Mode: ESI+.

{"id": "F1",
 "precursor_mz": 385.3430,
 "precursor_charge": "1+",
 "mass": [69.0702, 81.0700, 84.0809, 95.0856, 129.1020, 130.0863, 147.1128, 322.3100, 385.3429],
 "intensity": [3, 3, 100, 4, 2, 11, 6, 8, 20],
 "annotation": ["", "", "C5H10N+", "", "", "C6H12NO2+", "C6H15N2O2+", "C21H40NO+ (CH5NO2 lost)", "C22H45N2O3+ (precursor)"]}
Result: C22H45N2O3+; most likely C22H44N2O3 as [M+H]+. No structure assigned. Confidence 0.97. RT = 5.1 min.
Ranked candidates for C22H44N2O3 [M+H]+: 2-amino-6-(hexadecanoylamino)hexanoic acid, CCCCCCCCCCCCCCCC(=O)NCCCCC(N)C(=O)O 0.18; Lys-C16:0, CCCCCCCCCCCCCCCC(=O)NC(CCCCN)C(=O)O 0.12; other 0.70

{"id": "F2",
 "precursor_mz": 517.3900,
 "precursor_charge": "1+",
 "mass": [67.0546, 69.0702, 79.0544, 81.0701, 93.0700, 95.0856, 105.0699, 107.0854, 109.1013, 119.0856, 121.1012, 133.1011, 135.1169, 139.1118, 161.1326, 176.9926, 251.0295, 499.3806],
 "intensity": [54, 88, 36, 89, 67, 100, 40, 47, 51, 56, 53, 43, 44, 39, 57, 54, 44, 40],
 "annotation": ["C5H7+", "C5H9+", "C6H7+", "C6H9+", "C7H9+", "C7H11+", "C8H9+", "C8H11+", "C8H13+", "C9H11+", "C9H13+", "C10H13+", "C10H15+", "", "C12H17+", "", "", "C32H51O4+ (H2O lost)"]}
Result: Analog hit: Panaxatriol | CC1(C)CCCC(C)(C2CCC3(C)C2C(O)CC2C4(C)CCC(O)C(C)(C)C4C(O)CC23C)O1 | [M+H-H2O]+ | delta +58.0055 | +C2H2O2. That gives C32H53O5+. The formula is firmer than the structure. RT = 5.3 min

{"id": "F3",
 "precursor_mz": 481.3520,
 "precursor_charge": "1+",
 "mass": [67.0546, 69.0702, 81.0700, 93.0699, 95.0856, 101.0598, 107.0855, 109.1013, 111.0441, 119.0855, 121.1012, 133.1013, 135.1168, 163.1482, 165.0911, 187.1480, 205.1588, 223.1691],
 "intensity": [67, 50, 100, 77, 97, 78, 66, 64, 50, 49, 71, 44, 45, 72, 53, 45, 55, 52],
 "annotation": ["C5H7+", "C5H9+", "C6H9+", "C7H9+", "C7H11+", "C5H9O2+", "C8H11+", "C8H13+", "C6H7O2+", "C9H11+", "C9H13+", "C10H13+", "C10H15+", "C12H19+", "C10H13O2+", "C14H19+", "C14H21O+", "C14H23O2+"]}
Result: Ion formula probably C28H49O6+. Confidence 0.89. RT = 5.4 min

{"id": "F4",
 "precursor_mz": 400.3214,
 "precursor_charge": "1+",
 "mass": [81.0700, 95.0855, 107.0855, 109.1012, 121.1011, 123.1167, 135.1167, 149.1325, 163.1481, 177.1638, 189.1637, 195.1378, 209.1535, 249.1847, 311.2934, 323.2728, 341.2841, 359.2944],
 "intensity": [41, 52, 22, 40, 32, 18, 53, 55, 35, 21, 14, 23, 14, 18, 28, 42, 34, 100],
 "annotation": ["C6H9+", "C7H11+", "C8H11+", "C8H13+", "C9H13+", "C9H15+", "C10H15+", "C11H17+", "C12H19+", "C13H21+", "C14H21+", "C12H19O2+", "C13H21O2+ (C13H21N lost)", "C16H25O2+ (C10H17N lost)", "C20H39O2+ (C6H3N lost)", "C24H35+ (C2H7NO2 lost)", "C24H37O+ (C2H5NO lost)", "C24H39O2+ (C2H3N lost)"]}
Result: Composition C26H42NO2+; not identified further. Confidence 0.97. RT = 5.4 min

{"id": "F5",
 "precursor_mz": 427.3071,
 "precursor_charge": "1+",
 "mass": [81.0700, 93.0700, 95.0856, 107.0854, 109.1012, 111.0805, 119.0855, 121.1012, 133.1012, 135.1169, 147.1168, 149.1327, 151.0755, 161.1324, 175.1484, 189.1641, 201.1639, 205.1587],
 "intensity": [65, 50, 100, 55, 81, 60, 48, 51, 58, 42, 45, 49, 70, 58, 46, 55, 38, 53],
 "annotation": ["C6H9+", "C7H9+", "C7H11+", "C8H11+", "C8H13+", "C7H11O+", "C9H11+", "C9H13+", "C10H13+", "C10H15+", "C11H15+", "C11H17+", "C9H11O2+", "C12H17+", "C13H19+", "C14H21+", "C15H21+", "C14H21O+"]}
Result: Ion C24H43O6+; neutral C24H42O6, RDBE 4; structure open. RT = 5.3 min

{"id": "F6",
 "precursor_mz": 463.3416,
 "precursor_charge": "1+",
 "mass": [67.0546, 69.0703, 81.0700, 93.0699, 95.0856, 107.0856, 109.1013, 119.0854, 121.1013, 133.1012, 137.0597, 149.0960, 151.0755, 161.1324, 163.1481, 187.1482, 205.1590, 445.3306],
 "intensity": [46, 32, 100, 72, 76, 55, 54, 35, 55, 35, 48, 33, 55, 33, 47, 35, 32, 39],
 "annotation": ["C5H7+", "C5H9+", "C6H9+", "C7H9+", "C7H11+", "C8H11+", "C8H13+", "C9H11+", "C9H13+", "C10H13+", "C8H9O2+", "C10H13O+", "C9H11O2+", "C12H17+", "C12H19+", "C14H19+", "C14H21O+", "C28H45O4+ (H2O lost)"]}
Result: Composition C28H47O5+; not identified further. Confidence 0.95. RT = 5.4 min

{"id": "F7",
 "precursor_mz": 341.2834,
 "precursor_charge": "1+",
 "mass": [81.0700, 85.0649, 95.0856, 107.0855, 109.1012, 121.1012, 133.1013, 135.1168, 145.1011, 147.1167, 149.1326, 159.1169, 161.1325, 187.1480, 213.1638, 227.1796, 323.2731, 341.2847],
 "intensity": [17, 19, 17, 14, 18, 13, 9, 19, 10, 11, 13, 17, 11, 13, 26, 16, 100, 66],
 "annotation": ["C6H9+", "C5H9O+", "C7H11+", "C8H11+", "C8H13+", "C9H13+", "C10H13+", "C10H15+", "C11H13+ (C13H24O lost)", "C11H15+ (C13H22O lost)", "C11H17+ (C13H20O lost)", "C12H15+ (C12H22O lost)", "C12H17+ (C12H20O lost)", "C14H19+ (C10H18O lost)", "C16H21+ (C8H16O lost)", "C17H23+ (C7H14O lost)", "C24H35+ (H2O lost)", "C24H37O+ (precursor)"]}
Result: Composition C24H37O+; not identified further. Confidence 1.00. May be an in-source fragment of F4. RT = 5.3 min

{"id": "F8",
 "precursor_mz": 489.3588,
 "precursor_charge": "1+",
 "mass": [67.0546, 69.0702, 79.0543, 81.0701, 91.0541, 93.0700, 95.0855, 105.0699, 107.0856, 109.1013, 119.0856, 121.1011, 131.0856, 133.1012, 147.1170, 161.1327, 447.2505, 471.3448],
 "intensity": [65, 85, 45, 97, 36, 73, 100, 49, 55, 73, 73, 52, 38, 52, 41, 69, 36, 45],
 "annotation": ["C5H7+", "C5H9+", "C6H7+", "C6H9+", "C7H7+", "C7H9+", "C7H11+", "C8H9+", "C8H11+", "C8H13+", "C9H11+", "C9H13+", "C10H11+", "C10H13+", "C11H15+", "C12H17+", "", ""]}
Result: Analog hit: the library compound | CC(C(O)C=CC(C)(C)O)C1CCC2(C)C3C(=O)C=C4C(CCC(O)C4(C)C)C3(C)CCC12C | [M+H]+ | delta +15.9949 | +O. So [M+H]+ of C30H48O5. Suggests an extra oxygen (hydroxylated or oxidized form). Treat the relationship as a lead only. RT = 5.2 min

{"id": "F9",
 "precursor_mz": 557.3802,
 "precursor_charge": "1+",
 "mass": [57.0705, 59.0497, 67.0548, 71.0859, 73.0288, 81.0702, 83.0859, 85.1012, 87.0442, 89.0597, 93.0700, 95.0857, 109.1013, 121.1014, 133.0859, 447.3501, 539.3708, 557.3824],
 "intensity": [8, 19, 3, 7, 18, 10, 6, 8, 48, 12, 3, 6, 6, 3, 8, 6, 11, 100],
 "annotation": ["C4H9+", "C3H7O+", "C5H7+", "C5H11+", "C3H5O2+", "C6H9+", "C6H11+", "C6H13+", "C4H7O2+", "", "C7H9+", "C7H11+", "C8H13+", "C9H13+", "", "", "C32H52NaO5+ (H2O lost)", "C32H54NaO6+ (precursor)"]}
Result: C32H54NaO6+; most likely C32H54O6 as [M+Na]+. No structure assigned. Confidence 0.94. RT = 5.3 min

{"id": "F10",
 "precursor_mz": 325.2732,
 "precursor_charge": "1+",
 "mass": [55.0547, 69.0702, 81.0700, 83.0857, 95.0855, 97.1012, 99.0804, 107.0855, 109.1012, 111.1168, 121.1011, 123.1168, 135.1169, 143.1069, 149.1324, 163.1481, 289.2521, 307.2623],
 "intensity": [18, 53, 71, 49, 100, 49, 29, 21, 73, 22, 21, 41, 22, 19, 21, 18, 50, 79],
 "annotation": ["", "C5H9+", "C6H9+", "C6H11+", "C7H11+", "C7H13+", "C6H11O+", "C8H11+", "C8H13+", "C8H15+", "C9H13+", "C9H15+", "C10H15+ (C10H22O3 lost)", "C8H15O2+ (C12H22O lost)", "C11H17+ (C9H20O3 lost)", "C12H19+ (C8H18O3 lost)", "C20H33O+ (2 H2O lost)", "C20H35O2+ (H2O lost)"]}
Result: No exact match. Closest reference: FA 18:2 ([M+H]+ 281.2475), shifted by +44.0262 (+C2H4O). Likely C20H36O3, observed as [M+H]+. The link is tentative. RT = 5.3 min

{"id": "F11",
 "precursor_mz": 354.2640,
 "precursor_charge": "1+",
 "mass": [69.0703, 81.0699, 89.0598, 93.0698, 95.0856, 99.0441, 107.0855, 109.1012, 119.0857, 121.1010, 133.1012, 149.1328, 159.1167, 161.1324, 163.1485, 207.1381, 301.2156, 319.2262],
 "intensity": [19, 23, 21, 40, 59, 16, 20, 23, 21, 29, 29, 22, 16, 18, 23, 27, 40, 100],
 "annotation": ["C5H9+", "C6H9+", "", "C7H9+", "C7H11+", "C5H7O2+", "C8H11+", "C8H13+", "C9H11+", "C9H13+", "C10H13+", "C11H17+", "C12H15+ (C8H21NO4 lost)", "C12H17+ (C8H19NO4 lost)", "C12H19+ (C8H17NO4 lost)", "C13H19O2+ (C7H17NO2 lost)", "C20H29O2+ (2 H2O + NH3 lost)", "C20H31O3+ (H2O + NH3 lost)"]}
Result: C20H36NO4+; most likely C20H32O4 as [M+NH4]+. No structure assigned. Confidence 0.96. RT = 5.2 min

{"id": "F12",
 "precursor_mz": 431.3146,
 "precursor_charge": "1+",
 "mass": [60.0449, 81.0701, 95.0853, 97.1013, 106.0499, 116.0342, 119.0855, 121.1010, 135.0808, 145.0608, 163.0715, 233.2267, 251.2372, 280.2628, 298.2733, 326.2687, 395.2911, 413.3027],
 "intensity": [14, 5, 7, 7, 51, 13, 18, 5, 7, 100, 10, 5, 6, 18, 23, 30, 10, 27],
 "annotation": ["C2H6NO+", "C6H9+", "C7H11+", "C7H13+", "C3H8NO3+", "C4H6NO3+", "C9H11+", "C9H13+", "C9H11O+", "C5H9N2O3+", "C5H11N2O4+", "C17H29+ (C5H14N2O6 lost)", "C17H31O+ (C5H12N2O5 lost)", "C18H34NO+ (C4H9NO5 lost)", "C18H36NO2+ (C4H7NO4 lost)", "C19H36NO3+ (C3H7NO3 lost)", "C22H39N2O4+ (2 H2O lost)", "C22H41N2O5+ (H2O lost)"]}
Result: C22H43N2O6+; most likely C22H42N2O6 as [M+H]+. No structure assigned. Confidence 0.98. RT = 5.2 min.
Ranked candidates for C22H42N2O6 [M+H]+: N-3-hydroxy-13-methyl-hexadecanoyl glycyl-serine, CC(C)CCCCCCCCCCCC(O)CC(=O)NCC(=O)NC(CO)C(=O)O 0.30; CCCCCCCCCCCCCCC(O)CC(=O)NCC(=O)NC(CO)C(=O)O (in silico) 0.03; CCCC(C)CCCCCCCCCC(O)CC(=O)NCC(=O)NC(CO)C(=O)O 0.03; other 0.64

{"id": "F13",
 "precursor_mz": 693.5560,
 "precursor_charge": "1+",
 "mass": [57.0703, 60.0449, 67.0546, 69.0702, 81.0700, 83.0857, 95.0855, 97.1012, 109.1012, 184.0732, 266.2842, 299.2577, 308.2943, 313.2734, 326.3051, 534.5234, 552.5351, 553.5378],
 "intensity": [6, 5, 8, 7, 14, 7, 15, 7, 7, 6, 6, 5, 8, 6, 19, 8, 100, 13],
 "annotation": ["C4H9+", "C2H6NO+", "C5H7+", "C5H9+", "C6H9+", "C6H11+", "C7H11+", "C7H13+", "C8H13+", "C5H15NO4P+", "C18H36N+", "C18H35O3+", "C20H38NO+", "C19H37O3+", "C20H40NO2+", "C35H68NO2+ (C2H10NO5P lost)", "C35H70NO3+ (C2H8NO4P lost)", ""]}
Result: Composition C37H78N2O7P+; not identified further. Confidence 0.97. RT = 5.5 min

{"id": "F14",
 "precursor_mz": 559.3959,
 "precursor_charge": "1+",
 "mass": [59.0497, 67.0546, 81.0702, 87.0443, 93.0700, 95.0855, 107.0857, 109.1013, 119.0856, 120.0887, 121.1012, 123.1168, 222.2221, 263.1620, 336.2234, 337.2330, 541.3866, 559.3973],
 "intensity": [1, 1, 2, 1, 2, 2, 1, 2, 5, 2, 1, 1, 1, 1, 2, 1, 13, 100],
 "annotation": ["C3H7O+", "C5H7+", "C6H9+", "C4H7O2+", "C7H9+", "C7H11+", "C8H11+", "C8H13+", "C9H11+", "", "C9H13+", "C9H15+", "", "C14H24NaO3+", "", "C18H34NaO4+", "C32H54NaO5+ (H2O lost)", "C32H56NaO6+ (precursor)"]}
Result: C32H56NaO6+; most likely C32H56O6 as [M+Na]+. No structure assigned. Confidence 0.91. RT = 5.5 min

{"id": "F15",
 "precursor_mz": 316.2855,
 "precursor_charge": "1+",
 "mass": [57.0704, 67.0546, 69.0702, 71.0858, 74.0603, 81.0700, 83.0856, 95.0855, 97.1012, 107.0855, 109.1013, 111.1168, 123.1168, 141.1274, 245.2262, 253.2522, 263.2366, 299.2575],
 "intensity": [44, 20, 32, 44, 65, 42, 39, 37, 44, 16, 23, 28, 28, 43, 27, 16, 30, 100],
 "annotation": ["C4H9+", "C5H7+", "C5H9+", "C5H11+", "", "C6H9+", "C6H11+", "C7H11+", "C7H13+", "C8H11+", "C8H13+", "C8H15+", "C9H15+ (C9H23NO3 lost)", "C9H17O+ (C9H21NO2 lost)", "C18H29+ (H9NO3 lost)", "C17H33O+ (CH5NO2 lost)", "C18H31O+ (2 H2O + NH3 lost)", "C18H35O3+ (NH3 lost)"]}
Result: Composition C18H38NO3+; not identified further. Likely class: Fatty Acyls. Confidence 1.00. RT = 5.5 min

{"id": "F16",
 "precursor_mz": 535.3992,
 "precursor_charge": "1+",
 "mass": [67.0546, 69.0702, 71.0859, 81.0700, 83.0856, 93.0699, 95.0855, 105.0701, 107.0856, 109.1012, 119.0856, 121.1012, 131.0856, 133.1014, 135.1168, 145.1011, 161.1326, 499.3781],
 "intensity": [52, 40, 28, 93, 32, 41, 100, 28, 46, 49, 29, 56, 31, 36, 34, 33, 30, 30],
 "annotation": ["C5H7+", "C5H9+", "C5H11+", "C6H9+", "C6H11+", "C7H9+", "C7H11+", "C8H9+", "C8H11+", "C8H13+", "C9H11+", "C9H13+", "C10H11+", "C10H13+", "C10H15+", "C11H13+", "C12H17+", "C32H51O4+ (2 H2O lost)"]}
Result: C32H55O6+; most likely C32H54O6 as [M+H]+. No structure assigned. Confidence 0.73. RT = 5.4 min.
Ranked candidates for C32H54O6 [M+H]+: C=CC=CC(C)C1OC(=O)CCC=CC(C)C(O)CC(O)C=CC(C)C(O)C(C)CC(C)CCC(O)C1C 0.21; C=CC=CC(C)C(O)C(C)C1CCC(C)CC(C)C(O)C(C)C=CC(O)CC(O)C(C)C=CCCC(=O)O1 0.03; other 0.76

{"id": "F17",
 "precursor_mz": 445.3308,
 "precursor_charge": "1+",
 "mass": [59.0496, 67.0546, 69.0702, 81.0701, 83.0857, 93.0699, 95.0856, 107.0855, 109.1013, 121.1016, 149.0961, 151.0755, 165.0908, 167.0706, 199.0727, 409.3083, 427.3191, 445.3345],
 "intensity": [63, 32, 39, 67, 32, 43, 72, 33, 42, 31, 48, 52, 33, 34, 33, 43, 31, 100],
 "annotation": ["C3H7O+", "C5H7+", "C5H9+", "C6H9+", "C6H11+", "C7H9+", "C7H11+", "C8H11+", "C8H13+", "C9H13+", "C10H13O+", "C9H11O2+", "C10H13O2+", "C9H11O3+", "", "C28H41O2+ (2 H2O lost)", "C28H43O3+ (H2O lost)", "C28H45O4+ (precursor)"]}
Result: Ion formula probably C28H45O4+. Confidence 0.81. RT = 5.3 min

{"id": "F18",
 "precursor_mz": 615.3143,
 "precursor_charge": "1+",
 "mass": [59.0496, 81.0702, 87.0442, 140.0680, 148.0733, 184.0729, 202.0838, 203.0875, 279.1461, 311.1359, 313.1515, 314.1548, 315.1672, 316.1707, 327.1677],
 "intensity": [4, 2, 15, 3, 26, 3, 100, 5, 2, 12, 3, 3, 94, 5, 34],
 "annotation": ["", "", "C4H7O2+", "", "C7H11NNaO+", "", "C10H13NNaO2+", "", "", "", "", "", "", "", ""]}
Result: C33H44N4NaO6+; most likely C33H44N4O6 as [M+Na]+. No structure assigned. Likely class: Tetrapyrroles and derivatives. Confidence 0.96. RT = 5.4 min.
Ranked candidates for C33H44N4O6 [M+Na]+: C=CC1=C(C)C(Cc2[nH]c(CC3=C(CCC(=O)O)C(C)C(=CC4NC(=O)C(C)C4CC)N3)c(CCC(=O)O)c2C)NC1=O 0.14; other 0.86

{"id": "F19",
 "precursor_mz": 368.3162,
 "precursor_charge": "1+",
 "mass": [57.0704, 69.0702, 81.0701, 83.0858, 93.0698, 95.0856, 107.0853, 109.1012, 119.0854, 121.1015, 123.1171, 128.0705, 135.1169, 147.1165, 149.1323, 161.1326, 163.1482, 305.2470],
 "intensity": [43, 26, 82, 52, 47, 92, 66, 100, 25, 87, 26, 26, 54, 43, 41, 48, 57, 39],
 "annotation": ["C4H9+", "C5H9+", "C6H9+", "C6H11+", "C7H9+", "C7H11+", "C8H11+", "C8H13+", "C9H11+", "C9H13+", "C9H15+", "", "C10H15+", "C11H15+", "C11H17+", "C12H17+", "C12H19+", "C20H33O2+ (C2H9NO lost)"]}
Result: Composition C22H42NO3+; not identified further. Confidence 1.00. RT = 5.2 min

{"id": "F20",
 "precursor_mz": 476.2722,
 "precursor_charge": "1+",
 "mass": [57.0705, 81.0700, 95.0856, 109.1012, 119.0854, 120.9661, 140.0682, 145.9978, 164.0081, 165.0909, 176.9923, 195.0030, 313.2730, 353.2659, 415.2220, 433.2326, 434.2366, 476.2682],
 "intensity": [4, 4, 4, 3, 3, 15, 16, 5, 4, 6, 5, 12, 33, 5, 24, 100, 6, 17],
 "annotation": ["C4H9+", "C6H9+", "C7H11+", "C8H13+", "", "", "", "C2H6NNaO3P+", "C2H8NNaO4P+", "", "C3H7NaO5P+", "C3H9NaO6P+", "C19H37O3+ (C2H7NNaO4P lost)", "C19H38NaO4+ (C2H6NO3P lost)", "C19H37NaO6P+ (C2H7NO lost)", "C19H39NaO7P+ (C2H5N lost)", "", ""]}
Result: C21H44NO7P, seen as [M+Na]+: LPE 16:0. RT = 5.1 min

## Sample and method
Instrument: Q Exactive
Run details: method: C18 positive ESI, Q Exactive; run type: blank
Dataset: Amerindians UrbanizationGradient
Keywords: feces, urine, skin, urban
